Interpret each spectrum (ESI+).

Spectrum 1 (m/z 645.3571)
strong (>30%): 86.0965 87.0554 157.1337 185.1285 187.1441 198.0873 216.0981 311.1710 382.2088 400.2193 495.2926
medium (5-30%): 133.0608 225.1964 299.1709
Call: Likely formula C27H48N8O10 ([M+H]+, ion C27H49N8O10+). (p = 0.90). Eluted at 1.8 min.
Annotated peaks: 86.0965 C5H12N+; 87.0554 C3H7N2O+; 133.0608 C4H9N2O3+; 157.1337 C8H17N2O+; 185.1285 C9H17N2O2+; 187.1441 C9H19N2O2+; 198.0873 C8H12N3O3+; 216.0981 C8H14N3O4+; 225.1964 C13H25N2O+; 382.2088 C17H28N5O5+

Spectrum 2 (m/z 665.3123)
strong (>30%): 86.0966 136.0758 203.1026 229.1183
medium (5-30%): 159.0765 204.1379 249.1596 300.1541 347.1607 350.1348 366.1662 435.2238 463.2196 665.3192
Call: Likely formula C30H44N6O11 ([M+H]+, ion C30H45N6O11+). Likely class: Polypeptides. (p = 0.98). Eluted at 1.8 min.
Ranked candidates for C30H44N6O11 [M+H]+: CC(C)CC(N)C(=O)NC(CC(=O)O)C(=O)NC(C)C(=O)NC(Cc1ccc(O)cc1)C(=O)N1CCCC1C(=O)NC(CO)C(=O)O (in silico) 17%; something else 83%
Annotated peaks: 86.0966 C5H12N+; 136.0758 C8H10NO+; 159.0765 C6H11N2O3+; 203.1026 C8H15N2O4+; 204.1379 C13H18NO+; 229.1183 C10H17N2O4+; 249.1596 C14H21N2O2+; 300.1541 C11H20N6O4+•; 350.1348 C16H20N3O6+; 366.1662 C17H24N3O6+; 463.2196 C22H31N4O7+; 665.3192 C30H45N6O11+ precursor

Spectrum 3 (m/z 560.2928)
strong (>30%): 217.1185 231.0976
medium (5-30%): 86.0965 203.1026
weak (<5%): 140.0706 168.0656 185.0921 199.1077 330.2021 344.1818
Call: Likely formula C24H41N5O10 ([M+H]+, ion C24H42N5O10+). (p = 0.99). Eluted at 1.8 min.
Ranked candidates for C24H41N5O10 [M+H]+: CCC(C)C(NC(=O)C(CCC(=O)O)NC(=O)C(N)C(C)O)C(=O)N1CCCC1C(=O)NC(C(=O)O)C(C)O (in silico) 12%; CC(C)CC(NC(=O)C(CCC(=O)O)NC(=O)C(N)C(C)O)C(=O)N1CCCC1C(=O)NC(C(=O)O)C(C)O (in silico) 7%; something else 81%
Annotated peaks: 86.0965 C5H12N+; 199.1077 C9H15N2O3+; 203.1026 C8H15N2O4+; 217.1185 C9H17N2O4+; 231.0976 C9H15N2O5+; 330.2021 C15H28N3O5+

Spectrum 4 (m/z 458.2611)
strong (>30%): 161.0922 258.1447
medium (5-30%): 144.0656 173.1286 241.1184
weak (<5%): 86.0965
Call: Likely formula C20H35N5O7 ([M+H]+, ion C20H36N5O7+). (p = 0.99). Eluted at 1.8 min.
Annotated peaks: 144.0656 C6H10NO3+; 161.0922 C6H13N2O3+; 173.1286 C8H17N2O2+; 241.1184 C11H17N2O4+; 258.1447 C11H20N3O4+

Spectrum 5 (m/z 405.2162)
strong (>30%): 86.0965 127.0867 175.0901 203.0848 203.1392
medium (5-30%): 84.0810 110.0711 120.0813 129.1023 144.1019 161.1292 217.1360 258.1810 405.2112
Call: Likely formula C17H32N4O5S ([M+H]+, ion C17H33N4O5S+). Likely class: Polypeptides. (p = 0.96). Eluted at 1.8 min.
Annotated peaks: 84.0810 C5H10N+; 86.0965 C5H12N+; 110.0711 C5H8N3+; 120.0813 C8H10N+; 127.0867 C6H11N2O+; 129.1023 C6H13N2O+; 144.1019 C7H14NO2+; 161.1292 C7H17N2O2+; 175.0901 C7H15N2OS+; 203.1392 C9H19N2O3+; 258.1810 C12H24N3O3+

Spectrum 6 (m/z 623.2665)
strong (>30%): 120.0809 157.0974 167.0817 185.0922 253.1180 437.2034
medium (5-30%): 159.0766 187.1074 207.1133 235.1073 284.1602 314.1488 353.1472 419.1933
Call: Likely formula C27H38N6O11 ([M+H]+, ion C27H39N6O11+). Likely class: Polypeptides. (p = 0.98). Eluted at 1.8 min.
Annotated peaks: 120.0809 C8H10N+; 157.0974 C7H13N2O2+; 159.0766 C6H11N2O3+; 167.0817 C8H11N2O2+; 185.0922 C8H13N2O3+; 187.1074 C8H15N2O3+; 207.1133 C11H15N2O2+; 235.1073 C12H15N2O3+; 253.1180 C12H17N2O4+; 284.1602 C13H22N3O4+; 314.1488 C15H18N6O2+•; 419.1933 C20H27N4O6+

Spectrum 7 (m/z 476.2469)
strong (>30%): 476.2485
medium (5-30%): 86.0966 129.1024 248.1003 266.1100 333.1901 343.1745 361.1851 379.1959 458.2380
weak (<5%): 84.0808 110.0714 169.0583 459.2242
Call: Likely formula C21H35N5O6 ([M+Na]+, ion C21H35N5NaO6+). Likely class: Polypeptides. (p = 0.99). Eluted at 1.8 min.
Ranked candidates for C21H35N5O6 [M+Na]+: CCC(C)C(NC(=O)C1CCCN1C(=O)C(N)CCC(N)=O)C(=O)N1CCCC1C(=O)O (in silico) 5%; CC(C)CC(NC(=O)C1CCCN1C(=O)C(N)CCC(N)=O)C(=O)N1CCCC1C(=O)O (in silico) 5%; something else 90%
Annotated peaks: 84.0808 C5H10N+; 86.0966 C5H12N+; 110.0714 C5H8N3+; 129.1024 C6H13N2O+; 169.0583 C5H10N2NaO3+; 248.1003 C10H15N3NaO3+; 266.1100 C7H16N5O6+; 333.1901 C15H26N4NaO3+; 343.1745 C16H24N4NaO3+; 361.1851 C16H26N4NaO4+; 379.1959 C16H28N4NaO5+ (loss of C5H7NO); 458.2380 C21H33N5NaO5+ (loss of H2O); 476.2485 C21H35N5NaO6+ precursor

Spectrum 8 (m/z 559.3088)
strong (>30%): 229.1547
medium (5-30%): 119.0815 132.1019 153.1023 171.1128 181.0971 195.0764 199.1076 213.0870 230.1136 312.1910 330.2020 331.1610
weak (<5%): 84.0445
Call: Likely formula C24H42N6O9 ([M+H]+, ion C24H43N6O9+). (p = 1.00). Eluted at 1.9 min.
Annotated peaks: 84.0445 C4H6NO+; 119.0815 C4H11N2O2+; 132.1019 C6H14NO2+; 153.1023 C8H13N2O+; 171.1128 C8H15N2O2+; 181.0971 C9H13N2O2+; 195.0764 C9H11N2O3+; 199.1076 C9H15N2O3+; 213.0870 C9H13N2O4+; 229.1547 C11H21N2O3+; 230.1136 C9H16N3O4+; 312.1910 C15H26N3O4+; 330.2020 C15H28N3O5+; 331.1610 C13H23N4O6+

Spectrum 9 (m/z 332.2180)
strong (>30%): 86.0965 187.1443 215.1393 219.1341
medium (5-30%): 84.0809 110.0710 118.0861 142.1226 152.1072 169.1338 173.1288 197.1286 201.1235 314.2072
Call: Likely formula C15H29N3O5 ([M+H]+, ion C15H30N3O5+). Likely class: Polypeptides. (p = 1.00). Eluted at 1.9 min.
Ranked candidates for C15H29N3O5 [M+H]+: Ile-Thr-Val, CCC(C)C(N)C(=O)NC(C(=O)NC(C(=O)O)C(C)C)C(C)O 28%; Leu-Thr-Val, CC(C)CC(N)C(=O)NC(C(=O)NC(C(=O)O)C(C)C)C(C)O 18%; something else 54%
Annotated peaks: 84.0809 C5H10N+; 86.0965 C5H12N+; 110.0710 C5H8N3+; 118.0861 C5H12NO2+; 142.1226 C8H16NO+; 152.1072 C9H14NO+; 169.1338 C9H17N2O+; 173.1288 C8H17N2O2+; 187.1443 C9H19N2O2+; 197.1286 C10H17N2O2+; 201.1235 C9H17N2O3+; 215.1393 C10H19N2O3+; 219.1341 C9H19N2O4+; 314.2072 C15H28N3O4+ (loss of H2O)

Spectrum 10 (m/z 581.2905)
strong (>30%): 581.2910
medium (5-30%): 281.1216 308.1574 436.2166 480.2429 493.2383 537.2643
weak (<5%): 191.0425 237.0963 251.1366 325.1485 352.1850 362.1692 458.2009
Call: Likely formula C24H42N6O9 ([M+Na]+, ion C24H42N6NaO9+). (p = 0.99). Eluted at 1.9 min.
Annotated peaks: 191.0425 C7H8N2NaO3+; 251.1366 C11H20N2NaO3+; 352.1850 C15H27N3NaO5+; 362.1692 C16H25N3NaO5+; 436.2166 C18H31N5NaO6+; 480.2429 C20H35N5NaO7+; 493.2383 C20H34N6NaO7+ (loss of C4H8O2); 537.2643 C22H38N6NaO8+ (loss of C2H4O); 581.2910 C24H42N6NaO9+ precursor

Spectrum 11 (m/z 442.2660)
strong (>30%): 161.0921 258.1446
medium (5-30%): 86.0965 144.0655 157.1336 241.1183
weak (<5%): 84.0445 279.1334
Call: Likely formula C20H35N5O6 ([M+H]+, ion C20H36N5O6+). (p = 0.98). Eluted at 1.9 min.
Annotated peaks: 86.0965 C5H12N+; 144.0655 C6H10NO3+; 157.1336 C8H17N2O+; 161.0921 C6H13N2O3+; 241.1183 C11H17N2O4+; 258.1446 C11H20N3O4+

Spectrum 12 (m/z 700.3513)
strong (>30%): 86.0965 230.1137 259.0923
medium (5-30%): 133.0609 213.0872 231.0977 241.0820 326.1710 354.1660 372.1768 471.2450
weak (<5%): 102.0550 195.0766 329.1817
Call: Likely formula C30H49N7O12 ([M+H]+, ion C30H50N7O12+). Likely class: Carboxylic acids and derivatives. (p = 0.99). Eluted at 1.9 min.
Ranked candidates for C30H49N7O12 [M+H]+: CCC(C)C(NC(=O)C(CCC(=O)O)NC(=O)C(N)CCC(=O)O)C(=O)NC(C(=O)N1CCCC1C(=O)NC(CC(N)=O)C(=O)O)C(C)C 49%; something else 51%
Annotated peaks: 86.0965 C5H12N+; 102.0550 C4H8NO2+; 133.0609 C4H9N2O3+; 213.0872 C9H13N2O4+; 230.1137 C9H16N3O4+; 231.0977 C9H15N2O5+; 241.0820 C10H13N2O5+; 259.0923 C10H15N2O6+; 326.1710 C15H24N3O5+; 354.1660 C16H24N3O6+

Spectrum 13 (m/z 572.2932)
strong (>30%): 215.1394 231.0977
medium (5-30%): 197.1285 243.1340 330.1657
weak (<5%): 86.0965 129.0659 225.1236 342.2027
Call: Likely formula C25H41N5O10 ([M+H]+, ion C25H42N5O10+). (p = 0.99). Eluted at 1.9 min.
Ranked candidates for C25H41N5O10 [M+H]+: CCC(C)C(NC(=O)C(N)CCC(=O)O)C(=O)NC(C(=O)N1CCCC1C(=O)NC(CC(=O)O)C(=O)O)C(C)C (in silico) 6%; CC(C)CC(NC(=O)C(N)CCC(=O)O)C(=O)NC(C(=O)N1CCCC1C(=O)NC(CC(=O)O)C(=O)O)C(C)C (in silico) 4%; something else 90%
Annotated peaks: 86.0965 C5H12N+; 197.1285 C10H17N2O2+; 215.1394 C10H19N2O3+; 231.0977 C9H15N2O5+; 243.1340 C11H19N2O4+; 330.1657 C14H24N3O6+

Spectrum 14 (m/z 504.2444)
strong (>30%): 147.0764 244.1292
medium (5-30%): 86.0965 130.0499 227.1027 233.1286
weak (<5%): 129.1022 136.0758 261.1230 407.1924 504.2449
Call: The ion is C24H34N5O7+. (p = 1.00). Eluted at 1.9 min.
Annotated peaks: 86.0965 C5H12N+; 130.0499 C5H8NO3+; 136.0758 C8H10NO+; 147.0764 C5H11N2O3+; 227.1027 C10H15N2O4+; 233.1286 C13H17N2O2+; 244.1292 C10H18N3O4+; 504.2449 C24H34N5O7+ precursor

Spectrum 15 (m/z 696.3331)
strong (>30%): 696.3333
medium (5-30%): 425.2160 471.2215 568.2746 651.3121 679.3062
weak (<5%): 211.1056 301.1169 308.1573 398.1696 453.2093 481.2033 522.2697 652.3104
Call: Likely formula C32H47N7O9 ([M+Na]+, ion C32H47N7NaO9+). (p = 1.00). Eluted at 1.9 min.
Ranked candidates for C32H47N7O9 [M+Na]+: CC(N)C(=O)NC(C(=O)N1CCCC1C(=O)NC(Cc1ccc(O)cc1)C(=O)N1CCCC1C(=O)NC(CCC(N)=O)C(=O)O)C(C)C 43%; CC(=O)NCCCCC(N)C(=O)N1CCCC1C(=O)NC(Cc1ccc(O)cc1)C(=O)N1CCCC1C(=O)NC(CCC(N)=O)C(=O)O (in silico) 5%; something else 52%
Annotated peaks: 211.1056 C8H16N2NaO3+; 651.3121 C31H44N6NaO8+ (loss of CH3NO); 679.3062 C32H44N6NaO9+ (loss of NH3); 696.3333 C32H47N7NaO9+ precursor

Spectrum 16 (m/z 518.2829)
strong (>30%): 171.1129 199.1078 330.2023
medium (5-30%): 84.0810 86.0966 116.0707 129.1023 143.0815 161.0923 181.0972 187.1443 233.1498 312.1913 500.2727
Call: Likely formula C22H39N5O9 ([M+H]+, ion C22H40N5O9+). Likely class: Polypeptides. (p = 0.99). Eluted at 1.9 min.
Annotated peaks: 84.0810 C5H10N+; 86.0966 C5H12N+; 116.0707 C5H10NO2+; 129.1023 C6H13N2O+; 143.0815 C6H11N2O2+; 161.0923 C6H13N2O3+; 171.1129 C8H15N2O2+; 181.0972 C9H13N2O2+; 187.1443 C9H19N2O2+; 199.1078 C9H15N2O3+; 233.1498 C10H21N2O4+; 312.1913 C15H26N3O4+; 330.2023 C15H28N3O5+; 500.2727 C22H38N5O8+ (loss of H2O)

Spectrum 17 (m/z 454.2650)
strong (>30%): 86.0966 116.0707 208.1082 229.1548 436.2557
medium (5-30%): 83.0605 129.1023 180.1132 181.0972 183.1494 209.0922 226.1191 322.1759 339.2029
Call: Likely formula C21H35N5O6 ([M+H]+, ion C21H36N5O6+). Likely class: Polypeptides. (p = 0.97). Eluted at 1.9 min.
Ranked candidates for C21H35N5O6 [M+H]+: CC(C)CC(NC(=O)C1CCCN1C(=O)C(N)CCC(N)=O)C(=O)N1CCCC1C(=O)O (in silico) 9%; CCC(C)C(NC(=O)C1CCCN1C(=O)C(N)CCC(N)=O)C(=O)N1CCCC1C(=O)O (in silico) 5%; something else 86%
Annotated peaks: 83.0605 C4H7N2+; 86.0966 C5H12N+; 116.0707 C5H10NO2+; 129.1023 C6H13N2O+; 180.1132 C9H14N3O+; 181.0972 C9H13N2O2+; 183.1494 C10H19N2O+; 208.1082 C10H14N3O2+; 209.0922 C10H13N2O3+; 226.1191 C10H16N3O3+; 229.1548 C11H21N2O3+; 322.1759 C16H24N3O4+; 339.2029 C16H27N4O4+; 436.2557 C21H34N5O5+ (loss of H2O)

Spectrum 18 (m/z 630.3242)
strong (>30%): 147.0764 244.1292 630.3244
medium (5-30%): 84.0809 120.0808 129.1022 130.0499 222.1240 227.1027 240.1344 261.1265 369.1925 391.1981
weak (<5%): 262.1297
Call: Likely formula C30H43N7O8 ([M+H]+, ion C30H44N7O8+). Likely class: Polypeptides. (p = 0.97). Eluted at 1.9 min.
Ranked candidates for C30H43N7O8 [M+H]+: NCCCCC(NC(=O)C1CCC(=O)N1)C(=O)NC(Cc1ccccc1)C(=O)N1CCCC1C(=O)NC(CCC(N)=O)C(=O)O (in silico) 23%; something else 77%
Annotated peaks: 84.0809 C5H10N+; 120.0808 C8H10N+; 129.1022 C6H13N2O+; 130.0499 C5H8NO3+; 147.0764 C5H11N2O3+; 222.1240 C11H16N3O2+; 227.1027 C10H15N2O4+; 240.1344 C11H18N3O3+; 244.1292 C10H18N3O4+; 369.1925 C20H25N4O3+; 391.1981 C19H27N4O5+; 630.3244 C30H44N7O8+ precursor

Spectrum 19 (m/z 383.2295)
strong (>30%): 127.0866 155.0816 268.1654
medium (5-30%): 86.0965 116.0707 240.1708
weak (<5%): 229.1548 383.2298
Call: Likely formula C18H30N4O5 ([M+H]+, ion C18H31N4O5+). Likely class: Polypeptides. (p = 0.98). Eluted at 1.9 min.
Ranked candidates for C18H30N4O5 [M+H]+: CCC(C)C(NC(=O)C1CCCN1C(=O)CN)C(=O)N1CCCC1C(=O)O 18%; CC(C)CC(NC(=O)C1CCCN1C(=O)CN)C(=O)N1CCCC1C(=O)O (in silico) 8%; something else 74%
Annotated peaks: 86.0965 C5H12N+; 116.0707 C5H10NO2+; 127.0866 C6H11N2O+; 155.0816 C7H11N2O2+; 240.1708 C12H22N3O2+; 268.1654 C13H22N3O3+; 383.2298 C18H31N4O5+ precursor

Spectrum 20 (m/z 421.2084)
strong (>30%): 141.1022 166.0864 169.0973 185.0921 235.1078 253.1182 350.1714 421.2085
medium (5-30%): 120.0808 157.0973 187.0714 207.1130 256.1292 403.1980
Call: Likely formula C20H28N4O6 ([M+H]+, ion C20H29N4O6+). (p = 1.00). Eluted at 1.9 min.
Ranked candidates for C20H28N4O6 [M+H]+: CC(N)C(=O)N1CCCC1C(=O)NC(CO)C(=O)NC(Cc1ccccc1)C(=O)O (in silico) 22%; something else 78%
Annotated peaks: 120.0808 C8H10N+; 141.1022 C7H13N2O+; 157.0973 C7H13N2O2+; 166.0864 C9H12NO2+; 169.0973 C8H13N2O2+; 185.0921 C8H13N2O3+; 187.0714 C7H11N2O4+; 207.1130 C11H15N2O2+; 235.1078 C12H15N2O3+; 253.1182 C12H17N2O4+; 256.1292 C11H18N3O4+; 350.1714 C17H24N3O5+ (loss of C3H5NO); 403.1980 C20H27N4O5+ (loss of H2O); 421.2085 C20H29N4O6+ precursor

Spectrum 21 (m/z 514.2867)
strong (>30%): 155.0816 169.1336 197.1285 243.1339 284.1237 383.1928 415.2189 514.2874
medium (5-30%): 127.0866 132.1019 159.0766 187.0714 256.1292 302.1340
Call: Likely formula C23H39N5O8 ([M+H]+, ion C23H40N5O8+). (p = 0.95). Eluted at 1.9 min.
Annotated peaks: 127.0866 C6H11N2O+; 132.1019 C6H14NO2+; 155.0816 C7H11N2O2+; 159.0766 C6H11N2O3+; 169.1336 C9H17N2O+; 187.0714 C7H11N2O4+; 197.1285 C10H17N2O2+; 243.1339 C11H19N2O4+; 256.1292 C11H18N3O4+; 284.1237 C12H18N3O5+; 302.1340 C12H20N3O6+; 383.1928 C17H27N4O6+; 415.2189 C18H31N4O7+ (loss of C5H9NO); 514.2874 C23H40N5O8+ precursor

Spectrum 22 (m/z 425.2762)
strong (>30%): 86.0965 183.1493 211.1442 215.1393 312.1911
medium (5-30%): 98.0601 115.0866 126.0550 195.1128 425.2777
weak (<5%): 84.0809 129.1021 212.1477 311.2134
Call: Likely formula C21H36N4O5 ([M+H]+, ion C21H37N4O5+). Likely class: Polypeptides. (p = 1.00). Eluted at 2.0 min.
Ranked candidates for C21H36N4O5 [M+H]+: CCC(C)C(N)C(=O)N1CCCC1C(=O)N1CCCC1C(=O)NC(C(=O)O)C(C)C (in silico) 12%; CC(C)CC(N)C(=O)N1CCCC1C(=O)N1CCCC1C(=O)NC(C(=O)O)C(C)C (in silico) 8%; something else 80%
Annotated peaks: 86.0965 C5H12N+; 98.0601 C5H8NO+; 115.0866 C5H11N2O+; 126.0550 C6H8NO2+; 183.1493 C10H19N2O+; 195.1128 C10H15N2O2+; 211.1442 C11H19N2O2+; 215.1393 C10H19N2O3+; 312.1911 C15H26N3O4+; 425.2777 C21H37N4O5+ precursor

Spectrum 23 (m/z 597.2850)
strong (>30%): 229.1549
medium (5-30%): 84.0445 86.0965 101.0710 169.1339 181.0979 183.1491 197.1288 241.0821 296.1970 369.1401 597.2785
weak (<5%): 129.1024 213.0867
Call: Likely formula C26H40N6O10 ([M+H]+, ion C26H41N6O10+). (p = 0.95). Eluted at 2.0 min.
Ranked candidates for C26H40N6O10 [M+H]+: CCC(C)C(NC(=O)C1CCCN1C(=O)C(CCC(N)=O)NC(=O)C(CCC(=O)O)NC(=O)C1CCC(=O)N1)C(=O)O (in silico) 11%; CC(C)CC(NC(=O)C1CCCN1C(=O)C(CCC(N)=O)NC(=O)C(CCC(=O)O)NC(=O)C1CCC(=O)N1)C(=O)O (in silico) 3%; something else 86%
Annotated peaks: 84.0445 C4H6NO+; 86.0965 C5H12N+; 101.0710 C4H9N2O+; 129.1024 C6H13N2O+; 169.1339 C9H17N2O+; 181.0979 C9H13N2O2+; 183.1491 C10H19N2O+; 197.1288 C10H17N2O2+; 213.0867 C9H13N2O4+; 229.1549 C11H21N2O3+; 241.0821 C10H13N2O5+; 296.1970 C15H26N3O3+; 369.1401 C15H21N4O7+

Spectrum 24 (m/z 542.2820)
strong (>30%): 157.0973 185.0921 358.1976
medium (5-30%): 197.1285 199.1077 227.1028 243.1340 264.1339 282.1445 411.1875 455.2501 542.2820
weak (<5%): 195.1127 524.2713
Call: Likely formula C24H39N5O9 ([M+H]+, ion C24H40N5O9+). Likely class: Polypeptides. (p = 1.00). Eluted at 2.0 min.
Ranked candidates for C24H39N5O9 [M+H]+: CC(C)CC(NC(=O)C(CCC(=O)O)NC(=O)C1CCCN1C(=O)C1CCCN1C(=O)C(N)CO)C(=O)O (in silico) 12%; CCC(C)C(NC(=O)C(CCC(=O)O)NC(=O)C1CCCN1C(=O)C1CCCN1C(=O)C(N)CO)C(=O)O (in silico) 8%; something else 80%
Annotated peaks: 157.0973 C7H13N2O2+; 185.0921 C8H13N2O3+; 195.1127 C10H15N2O2+; 197.1285 C10H17N2O2+; 199.1077 C9H15N2O3+; 227.1028 C10H15N2O4+; 243.1340 C11H19N2O4+; 264.1339 C13H18N3O3+; 282.1445 C13H20N3O4+; 358.1976 C16H28N3O6+; 411.1875 C18H27N4O7+; 455.2501 C21H35N4O7+ (loss of C3H5NO2); 542.2820 C24H40N5O9+ precursor

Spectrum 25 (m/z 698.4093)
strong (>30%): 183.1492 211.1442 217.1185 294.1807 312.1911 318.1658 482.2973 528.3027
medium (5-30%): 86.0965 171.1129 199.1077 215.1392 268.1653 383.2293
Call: Likely formula C32H55N7O10 ([M+H]+, ion C32H56N7O10+). Likely class: Polypeptides. (p = 0.97). Eluted at 2.0 min.
Annotated peaks: 86.0965 C5H12N+; 171.1129 C8H15N2O2+; 183.1492 C10H19N2O+; 199.1077 C9H15N2O3+; 211.1442 C11H19N2O2+; 215.1392 C10H19N2O3+; 217.1185 C9H17N2O4+; 268.1653 C13H22N3O3+; 294.1807 C15H24N3O3+; 312.1911 C15H26N3O4+; 318.1658 C13H24N3O6+; 383.2293 C18H31N4O5+; 528.3027 C24H42N5O8+

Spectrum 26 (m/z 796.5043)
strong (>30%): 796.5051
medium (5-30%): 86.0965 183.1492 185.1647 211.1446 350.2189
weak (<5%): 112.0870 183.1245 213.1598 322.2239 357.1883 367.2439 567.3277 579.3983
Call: Likely formula C36H65N11O9 ([M+H]+, ion C36H66N11O9+). Likely class: Polypeptides. (p = 0.91). Eluted at 2.0 min.
Annotated peaks: 86.0965 C5H12N+; 112.0870 C5H10N3+; 183.1245 C8H15N4O+; 183.1492 C10H19N2O+; 185.1647 C10H21N2O+; 211.1446 C11H19N2O2+; 213.1598 C11H21N2O2+; 322.2239 C16H28N5O2+; 350.2189 C17H28N5O3+; 367.2439 C16H35N2O7+; 567.3277 C29H47N2O9+; 796.5051 C36H66N11O9+ precursor

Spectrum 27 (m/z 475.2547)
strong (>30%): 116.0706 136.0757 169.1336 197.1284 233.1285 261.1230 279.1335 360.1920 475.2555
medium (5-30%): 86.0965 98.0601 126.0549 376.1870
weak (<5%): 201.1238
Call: Likely formula C24H34N4O6 ([M+H]+, ion C24H35N4O6+). Likely class: Polypeptides. (p = 1.00). Eluted at 2.0 min.
Ranked candidates for C24H34N4O6 [M+H]+: CC(C)C(N)C(=O)N1CCCC1C(=O)NC(Cc1ccc(O)cc1)C(=O)N1CCCC1C(=O)O (in silico) 23%; something else 77%
Annotated peaks: 86.0965 C5H12N+; 98.0601 C5H8NO+; 116.0706 C5H10NO2+; 126.0549 C6H8NO2+; 136.0757 C8H10NO+; 169.1336 C9H17N2O+; 197.1284 C10H17N2O2+; 201.1238 C9H17N2O3+; 233.1285 C13H17N2O2+; 261.1230 C14H17N2O3+; 279.1335 C14H19N2O4+; 360.1920 C19H26N3O4+; 376.1870 C19H26N3O5+ (loss of C5H9NO); 475.2555 C24H35N4O6+ precursor

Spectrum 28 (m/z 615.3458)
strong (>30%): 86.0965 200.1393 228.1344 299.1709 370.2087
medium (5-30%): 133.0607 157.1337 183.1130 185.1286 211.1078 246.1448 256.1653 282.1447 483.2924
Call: Likely formula C26H46N8O9 ([M+H]+, ion C26H47N8O9+). (p = 0.98). Eluted at 2.0 min.
Annotated peaks: 86.0965 C5H12N+; 133.0607 C4H9N2O3+; 157.1337 C8H17N2O+; 183.1130 C9H15N2O2+; 185.1286 C9H17N2O2+; 200.1393 C9H18N3O2+; 211.1078 C10H15N2O3+; 228.1344 C10H18N3O3+; 246.1448 C10H20N3O4+; 256.1653 C12H22N3O3+; 282.1447 C13H20N3O4+; 483.2924 C22H39N6O6+

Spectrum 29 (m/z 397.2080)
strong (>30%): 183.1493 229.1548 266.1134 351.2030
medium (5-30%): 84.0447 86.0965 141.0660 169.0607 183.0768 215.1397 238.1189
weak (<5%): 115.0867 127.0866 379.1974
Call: Likely formula C18H28N4O6 ([M+H]+, ion C18H29N4O6+). (p = 0.96). Eluted at 2.0 min.
Ranked candidates for C18H28N4O6 [M+H]+: CCC(C)C(NC(=O)C1CCCN1C(=O)CNC(=O)C1CCC(=O)N1)C(=O)O (in silico) 18%; CC(C)CC(NC(=O)C1CCCN1C(=O)CNC(=O)C1CCC(=O)N1)C(=O)O (in silico) 5%; something else 77%
Annotated peaks: 84.0447 C4H6NO+; 86.0965 C5H12N+; 141.0660 C6H9N2O2+; 169.0607 C7H9N2O3+; 183.0768 C8H11N2O3+; 183.1493 C10H19N2O+; 215.1397 C10H19N2O3+; 229.1548 C11H21N2O3+; 238.1189 C11H16N3O3+; 266.1134 C12H16N3O4+; 351.2030 C17H27N4O4+ (loss of CH2O2)

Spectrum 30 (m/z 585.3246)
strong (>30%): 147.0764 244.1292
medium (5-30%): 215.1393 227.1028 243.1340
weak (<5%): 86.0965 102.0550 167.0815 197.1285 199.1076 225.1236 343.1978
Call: Likely formula C26H44N6O9 ([M+H]+, ion C26H45N6O9+). (p = 0.99). Eluted at 2.0 min.
Annotated peaks: 147.0764 C5H11N2O3+; 197.1285 C10H17N2O2+; 199.1076 C9H15N2O3+; 215.1393 C10H19N2O3+; 227.1028 C10H15N2O4+; 243.1340 C11H19N2O4+; 244.1292 C10H18N3O4+

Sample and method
Organism: Bacillus subtilis
MS platform: Q-Exactive
Title: SystemWide MS course MZmine-GNPS tutorial Test Data
